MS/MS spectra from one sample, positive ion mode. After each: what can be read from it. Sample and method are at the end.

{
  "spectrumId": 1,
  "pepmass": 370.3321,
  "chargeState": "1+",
  "msms": [[132.102, 999, "C6H14NO2+"], [86.096, 608, "C5H12N+"], [370.328, 220, "C22H44NO3+ precursor"], [147.116, 165, "C11H15+"], [133.103, 109], [123.118, 86], [243.208, 85], [109.100, 79, "C8H13+"], [324.328, 65], [262.237, 51, "C14H32NO3+ (C8H12 lost)"], [189.164, 50, "C14H21+ (C8H23NO3 lost)"], [207.992, 50], [87.099, 47], [131.025, 45], [133.063, 45], [202.160, 44], [211.117, 44], [161.125, 42], [221.146, 42], [239.237, 41, "C16H31O+ (C6H13NO2 lost)"], [311.280, 41]]
}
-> Likely formula C22H43NO3 ([M+H]+, ion C22H44NO3+). Likely class: Carboxylic acids and derivatives. It comes off at 7.6 min.
Structure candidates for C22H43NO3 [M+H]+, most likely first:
Leu-C16:0, CCCCCCCCCCCCCCCC(=O)NC(CC(C)C)C(=O)O: 0.38
N-Palmitoyl isoleucine, CCCCCCCCCCCCCCCC(=O)NC(C(=O)O)C(C)CC: 0.15
none of these: 0.47

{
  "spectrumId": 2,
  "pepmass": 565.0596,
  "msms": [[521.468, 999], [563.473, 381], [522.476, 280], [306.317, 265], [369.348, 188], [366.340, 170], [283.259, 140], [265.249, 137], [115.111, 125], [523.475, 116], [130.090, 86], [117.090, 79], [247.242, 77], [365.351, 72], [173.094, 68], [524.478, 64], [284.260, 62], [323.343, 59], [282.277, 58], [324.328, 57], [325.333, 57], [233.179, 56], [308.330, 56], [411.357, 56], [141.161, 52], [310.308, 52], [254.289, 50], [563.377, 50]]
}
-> No confident match or formula. It comes off at 8.7 min.

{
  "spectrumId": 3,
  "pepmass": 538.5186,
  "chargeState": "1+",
  "msms": [[264.268, 999, "C18H34N+"], [520.508, 717, "C34H66NO2+ (H2O lost)"], [282.279, 264, "C18H36NO+"], [265.273, 208], [521.510, 207], [502.501, 105], [252.268, 87, "C17H34N+"], [253.273, 64], [522.509, 63], [283.276, 52]]
}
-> [M+H]+ of Cer 18:1;O2/16:0, C34H67NO3 (rule-based lipid annotation). It comes off at 10.0 min.

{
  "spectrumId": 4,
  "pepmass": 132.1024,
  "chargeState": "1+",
  "msms": [[86.096, 999, "C5H12N+ (CH2O2 lost)"], [132.101, 396, "C6H14NO2+ precursor"], [121.962, 114], [87.097, 67]]
}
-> Likely formula C6H13NO2 ([M+H]+, ion C6H14NO2+). Likely class: Carboxylic acids and derivatives. It comes off at 9.6 min.
Structure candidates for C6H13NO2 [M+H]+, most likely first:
Leucine, CC(C)CC(N)C(=O)O: 0.40
Isoleucine, CCC(C)C(N)C(=O)O: 0.08
none of these: 0.52

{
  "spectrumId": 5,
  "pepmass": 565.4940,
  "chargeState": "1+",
  "msms": [[523.483, 999, "C32H63N2O3+ (C2H2O lost)"], [565.496, 637, "C34H65N2O4+ precursor"], [524.487, 332], [306.316, 213, "C21H40N+"], [369.347, 184, "C22H45N2O2+ (C12H20O2 lost)"], [366.336, 145, "C23H44NO2+ (C11H21NO2 lost)"], [365.353, 108, "C23H45N2O+"], [411.358, 102, "C24H47N2O3+ (C10H18O lost)"], [547.483, 69, "C34H63N2O3+ (H2O lost)"], [525.489, 68], [307.318, 66], [370.350, 55], [324.327, 48, "C21H42NO+"]]
}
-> Best ion formula, uncertain: C34H65N2O4+. This ion alone may not settle the call. It comes off at 8.8 min.

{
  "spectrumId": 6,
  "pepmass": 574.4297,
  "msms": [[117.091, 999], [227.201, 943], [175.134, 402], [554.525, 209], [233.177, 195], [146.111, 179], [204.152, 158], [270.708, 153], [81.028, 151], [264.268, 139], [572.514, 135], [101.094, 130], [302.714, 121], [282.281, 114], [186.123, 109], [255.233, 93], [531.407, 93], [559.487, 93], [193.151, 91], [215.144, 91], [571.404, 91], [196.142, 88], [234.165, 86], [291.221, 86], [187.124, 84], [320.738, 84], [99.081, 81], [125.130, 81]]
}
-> Unassigned. It comes off at 9.3 min.

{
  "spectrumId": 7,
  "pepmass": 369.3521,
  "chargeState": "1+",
  "msms": [[369.353, 999, "C27H45+ precursor"], [147.117, 201, "C11H15+"], [161.132, 194, "C12H17+"], [135.116, 100, "C10H15+"], [109.101, 61, "C8H13+"], [123.115, 60], [133.101, 57, "C10H13+"], [215.179, 56, "C16H23+ (C11H22 lost)"], [149.133, 55, "C11H17+"], [95.085, 55, "C7H11+"], [175.150, 51], [259.245, 49], [233.225, 46, "C17H29+ (C10H16 lost)"], [243.208, 42], [193.196, 42, "C14H25+ (C13H20 lost)"], [247.243, 39], [107.085, 38, "C8H11+"], [97.102, 38, "C7H13+"], [81.067, 37], [257.228, 35], [235.242, 35, "C17H31+ (C10H14 lost)"], [217.191, 34], [201.163, 34, "C15H21+ (C12H24 lost)"], [203.180, 34, "C15H23+ (C12H22 lost)"], [287.272, 34, "C21H35+ (C6H10 lost)"], [121.099, 33], [125.132, 32, "C9H17+"], [229.195, 31, "C17H25+ (C10H20 lost)"]]
}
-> Ion formula C27H45+; adduct and structure open. Likely class: Steroids and steroid derivatives. It comes off at 9.7 min.

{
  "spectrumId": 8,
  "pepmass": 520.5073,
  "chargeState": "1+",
  "msms": [[264.268, 999, "C18H34N+"], [520.510, 656, "C34H66NO2+ precursor"], [502.516, 113], [252.268, 78, "C17H34N+"], [490.513, 78], [135.118, 72], [282.290, 62], [480.323, 62], [203.175, 56], [518.892, 56], [518.291, 55], [97.098, 53], [355.988, 53], [121.102, 49, "C9H13+"], [268.220, 49], [282.256, 47], [265.273, 45], [467.230, 45], [88.111, 43], [408.407, 43], [517.280, 41]]
}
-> Ion formula C34H66NO2+; adduct and structure open. It comes off at 10.0 min.

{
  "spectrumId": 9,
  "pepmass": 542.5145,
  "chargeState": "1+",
  "msms": [[542.514, 999, "C33H68NO4+ precursor"], [524.503, 599, "C33H66NO3+ (H2O lost)"], [525.513, 258], [506.497, 130], [252.266, 116], [270.277, 99, "C17H36NO+"], [254.235, 97], [233.168, 91], [177.112, 76], [271.288, 75], [524.573, 70], [256.948, 67], [526.508, 66], [240.266, 64], [239.259, 63], [285.295, 60], [186.124, 54], [173.119, 53], [133.086, 50], [97.067, 49], [507.497, 49], [523.467, 49], [114.091, 47, "C6H12NO+"], [288.280, 46], [81.031, 43], [165.164, 43, "C12H21+"], [285.263, 43], [451.430, 43]]
}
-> Ion formula C33H68NO4+; adduct and structure open. It comes off at 9.2 min.

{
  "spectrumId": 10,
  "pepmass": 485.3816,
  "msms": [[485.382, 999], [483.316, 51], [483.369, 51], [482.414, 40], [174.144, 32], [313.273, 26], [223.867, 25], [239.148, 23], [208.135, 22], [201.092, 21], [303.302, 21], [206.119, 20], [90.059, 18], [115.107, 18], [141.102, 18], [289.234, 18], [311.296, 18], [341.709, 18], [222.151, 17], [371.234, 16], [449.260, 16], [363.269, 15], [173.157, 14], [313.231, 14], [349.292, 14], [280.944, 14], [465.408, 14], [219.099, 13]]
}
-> No confident match or formula. It comes off at 8.1 min.

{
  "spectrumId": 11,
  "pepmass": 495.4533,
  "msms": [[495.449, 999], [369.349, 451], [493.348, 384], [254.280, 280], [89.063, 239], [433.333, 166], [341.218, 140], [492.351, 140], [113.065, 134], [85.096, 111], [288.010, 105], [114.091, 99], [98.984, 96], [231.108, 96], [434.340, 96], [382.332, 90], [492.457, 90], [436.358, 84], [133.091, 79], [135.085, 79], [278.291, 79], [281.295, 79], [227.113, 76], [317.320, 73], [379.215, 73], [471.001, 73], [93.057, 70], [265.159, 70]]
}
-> Unknown. It comes off at 8.4 min.

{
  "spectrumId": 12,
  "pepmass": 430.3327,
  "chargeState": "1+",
  "msms": [[166.086, 999, "C9H12NO2+"], [120.080, 533, "C8H10N+"], [167.089, 409], [283.260, 299], [430.330, 192, "C27H44NO3+ precursor"], [177.090, 162, "C11H13O2+"], [105.072, 110], [137.101, 104], [194.231, 99], [351.263, 99], [299.169, 96], [166.062, 91], [83.082, 88], [212.139, 88], [149.061, 82], [237.148, 82, "C14H21O3+ (C13H23N lost)"], [428.390, 80], [89.060, 77], [191.092, 77], [428.294, 77], [382.343, 74], [137.133, 71, "C10H17+"], [125.096, 69, "C8H13O+"], [103.052, 66], [135.119, 66], [293.288, 66], [364.835, 66], [384.333, 66]]
}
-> Ion formula C27H44NO3+; adduct and structure open. It comes off at 7.7 min.

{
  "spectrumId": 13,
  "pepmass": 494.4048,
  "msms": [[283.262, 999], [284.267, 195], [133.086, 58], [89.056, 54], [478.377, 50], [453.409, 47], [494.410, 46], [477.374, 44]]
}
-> Unknown. It comes off at 7.7 min.

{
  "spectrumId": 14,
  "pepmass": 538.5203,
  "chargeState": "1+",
  "msms": [[264.269, 999, "C18H34N+"], [520.507, 798, "C34H66NO2+ (H2O lost)"], [521.514, 269], [282.279, 180, "C18H36NO+"], [265.272, 123], [252.267, 102, "C17H34N+"], [536.581, 94], [502.508, 77], [536.449, 67], [283.286, 66], [522.507, 65], [264.234, 45]]
}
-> Cer 18:1;O2/16:0, C34H67NO3, [M+H]+; ceramide by its class-specific fragments. It comes off at 10.0 min.

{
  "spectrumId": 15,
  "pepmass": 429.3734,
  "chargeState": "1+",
  "msms": [[429.372, 999, "C29H49O2+ precursor"], [165.090, 855, "C10H13O2+"], [167.072, 272], [427.314, 258], [149.092, 155], [175.110, 92, "C12H15O+"], [203.106, 78, "C13H15O2+"], [427.246, 78], [189.093, 76], [205.124, 75], [206.148, 68], [177.134, 66], [163.111, 65, "C11H15O+"], [165.159, 65], [233.159, 65], [175.079, 63], [355.653, 61], [247.177, 59], [151.074, 56, "C9H11O2+"], [191.109, 54], [198.151, 54], [303.226, 54], [190.102, 53], [389.235, 53], [133.076, 51], [193.085, 51], [427.429, 49], [161.109, 48]]
}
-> Ion formula C29H49O2+; adduct and structure open. It comes off at 9.3 min.

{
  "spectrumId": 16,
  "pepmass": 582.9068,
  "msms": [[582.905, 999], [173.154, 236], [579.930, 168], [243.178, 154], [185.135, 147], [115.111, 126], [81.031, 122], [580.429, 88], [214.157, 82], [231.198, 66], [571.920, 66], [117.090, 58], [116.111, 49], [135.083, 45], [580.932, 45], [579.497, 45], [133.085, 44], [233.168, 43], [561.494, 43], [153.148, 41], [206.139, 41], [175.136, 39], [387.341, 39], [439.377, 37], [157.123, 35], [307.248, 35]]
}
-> Unassigned. It comes off at 8.7 min.

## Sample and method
Species: Homo sapiens
Instrument: maXis
Study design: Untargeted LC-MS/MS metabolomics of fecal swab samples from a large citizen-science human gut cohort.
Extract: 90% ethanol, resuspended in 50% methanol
Material: feces
Project: AmericanGut3K dataset
